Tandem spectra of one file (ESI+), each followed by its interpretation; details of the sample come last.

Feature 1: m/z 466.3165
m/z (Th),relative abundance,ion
76.0382,167,C2H6NO2+
119.0860,49,
120.0808,64,
121.0934,41,
123.1184,39,
135.1172,84,
143.0848,44,
151.1132,37,
159.1154,72,
160.1236,36,
169.0928,44,
173.1284,104,
177.1262,47,
197.1337,33,
199.1452,53,
209.1280,46,
223.1449,32,
227.1398,32,
237.1596,51,
252.1605,46,
319.2473,49,C17H35O5+
337.2499,361,C24H33O+
338.2547,125,
355.2634,182,C24H35O2+
356.2707,56,
412.2842,586,C26H38NO3+
413.2766,97,
414.2451,39,
414.2872,48,
430.2947,999,C26H40NO4+
431.2989,308,
446.2267,34,
448.3023,86,C26H42NO5+
449.3145,43,
463.7254,38,
464.2056,41,
Formula C26H43NO6, ion [M+H]+. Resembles glycohyocholic acid (CC(CCC(=O)NCC(=O)O)C1CCC2C3C(O)C(O)C4CC(O)CCC4(C)C3CCC12C) but not peak for peak; possibly an isomer. (Lipids and lipid-like molecules > Steroids and steroid derivatives). Observed at 3.1 min.

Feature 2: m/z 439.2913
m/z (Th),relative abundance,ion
84.0811,30,
86.0958,615,C5H12N+
87.0985,36,
98.0592,50,C5H8NO+
110.0703,43,C5H8N3+
116.0691,337,
117.0725,41,
120.0813,63,
126.0525,72,
136.0756,26,
143.1186,44,C7H15N2O+
155.0690,21,
155.1494,35,
181.1293,22,
183.1481,635,C10H19N2O+
184.1505,76,
185.1617,43,
197.1278,24,
197.1661,31,
211.1438,999,C11H19N2O2+
212.1463,112,
213.1591,29,
214.1647,19,
215.1391,38,
225.1612,27,
229.1559,478,C14H19N3+•
230.1587,58,
256.1776,25,
324.2289,670,
325.2314,90,
326.2046,347,C16H28N3O4+
326.2560,22,
327.2151,71,
342.2407,62,
397.1715,20,
439.2904,767,precursor
Likely formula C22H38N4O5 ([M+H]+, ion C22H39N4O5+). Class: Polypeptides. Observed at 2.6 min.
Structure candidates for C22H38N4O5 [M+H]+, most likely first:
- CC(C)CC(N)C(=O)N1CCCC1C(=O)NC(CC(C)C)C(=O)N1CCCC1C(=O)O (in silico) 0.07
- CCC(C)C(N)C(=O)N1CCCC1C(=O)NC(CC(C)C)C(=O)N1CCCC1C(=O)O (in silico) 0.04
- CCC(C)C(NC(=O)C1CCCN1C(=O)C(N)CC(C)C)C(=O)N1CCCC1C(=O)O (in silico) 0.03
- none of these 0.86

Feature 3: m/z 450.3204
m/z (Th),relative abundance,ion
81.0691,56,C6H9+
119.0817,40,
121.0989,35,
135.1172,43,C10H15+
147.1135,60,
149.1326,35,
157.1030,26,
158.0802,40,C7H12NO3+
159.1166,36,
161.1325,103,C12H17+
162.1376,35,
174.1312,26,
175.1474,54,C13H19+
189.1615,47,
199.1477,25,
201.1623,39,
202.1694,23,
203.1449,24,
211.1475,24,
215.1777,56,C16H23+
239.1361,25,
241.1914,26,
256.0440,24,
265.1935,29,
321.2486,34,
322.2606,27,
332.2168,24,
334.2303,25,
339.2669,197,C24H35O+
340.2736,31,
357.2734,24,
396.2918,27,
414.2997,999,C26H40NO3+
415.3033,341,
416.3035,43,
432.3108,145,C26H42NO4+
Glycoursodeoxycholic acid, CC(CCC(=O)NCC(=O)O)C1CCC2C3C(O)CC4CC(O)CCC4(C)C3CCC12C or a close isomer (C26H43NO5, [M+H]+). Class: Steroids and steroid derivatives. Observed at 3.2 min.

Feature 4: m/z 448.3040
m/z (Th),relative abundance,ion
76.0385,298,C2H6NO2+
95.0865,22,
105.0699,33,
119.0845,55,C9H11+
121.0617,29,
135.0797,39,
135.1246,24,
159.1153,52,C12H15+
161.0955,53,C11H13O+
161.1343,33,
162.1098,26,
175.1095,34,
189.1580,28,
201.1126,34,
213.1715,28,
229.1531,28,
235.1440,45,
269.1830,24,
271.2118,37,
281.1938,26,
319.2422,63,C24H31+
319.2709,25,
337.2512,221,C24H33O+
338.2549,64,
355.2609,999,C24H35O2+
356.2674,212,C24H36O2+•
357.2643,67,
358.2785,28,
373.2669,44,
374.2786,32,
385.1942,26,
412.2891,41,
417.1929,24,
430.2948,733,C26H40NO4+
431.2947,169,
448.3024,52,precursor
Likely formula C26H41NO5 ([M+H]+, ion C26H42NO5+). Class: Steroids and steroid derivatives. Observed at 3.4 min.
Structure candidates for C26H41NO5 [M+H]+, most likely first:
- 7-oxo-glycolithocholate, CC(CCC(=O)NCC(=O)O)C1CCC2C3C(=O)CC4CC(O)CCC4(C)C3CCC12C 0.13
- CC(CCC(=O)NCC(=O)O)C1CCC2C3CC(=O)C4CC(O)CCC4(C)C3CCC12C (in silico) 0.04
- none of these 0.83

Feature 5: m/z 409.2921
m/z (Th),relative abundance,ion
81.0698,42,C6H9+
91.0546,43,C7H7+
93.0644,38,
107.0852,43,C8H11+
119.0848,40,
129.0669,39,
131.0814,96,
133.1014,118,C10H13+
135.1173,119,C10H15+
144.1109,44,
145.0995,142,C11H13+
147.1105,56,
159.1182,225,
171.1168,53,C13H15+
175.1119,49,C12H15O+
179.1052,40,
185.1375,43,
186.1397,41,
193.1217,101,C12H17O2+
195.1332,74,
197.1326,81,C15H17+
199.1502,96,
215.1735,43,
221.1498,52,
225.1651,40,
241.2077,39,
254.2095,59,
273.1060,52,
275.1886,38,
337.2512,158,C24H33O+
338.2577,82,
345.2853,48,
355.2636,999,C24H35O2+
356.2681,186,
373.2712,310,C24H37O3+
407.2014,64,
Ion formula probably C24H41O5+. Class: Steroids and steroid derivatives. Observed at 3.4 min.
Structure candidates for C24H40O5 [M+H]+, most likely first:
- Muricholic acid, CC(CCC(=O)O)C1CCC2C3C(O)C(O)C4CC(O)CCC4(C)C3CCC12C 0.07
- 1,3,12-Trihydroxycholan-24-oic acid, CC(CCC(=O)O)C1CCC2C3CCC4CC(O)CC(O)C4(C)C3CC(O)C12C 0.05
- 1beta,3alpha,7alpha-Trihydroxy-5beta-cholan-24-oic Acid, CC(CCC(=O)O)C1CCC2C3C(O)CC4CC(O)CC(O)C4(C)C3CCC12C 0.04
- none of these 0.84

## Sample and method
Organism listed for the study: Homo sapiens
Instrument: maXis
Study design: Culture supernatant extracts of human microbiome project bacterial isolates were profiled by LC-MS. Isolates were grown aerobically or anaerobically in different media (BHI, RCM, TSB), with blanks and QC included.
This injection: setting: anaerobic; method: C18 reverse phase, positive ESI, maXis Impact HD; medium: reinforced clostridial medium; material: culture supernatant; strain: Propionibacterium acnes HL043PA2; extract: SPE, 100% methanol elution
Study: HMP cultures full set
Tags: bacteria, cultures, gut
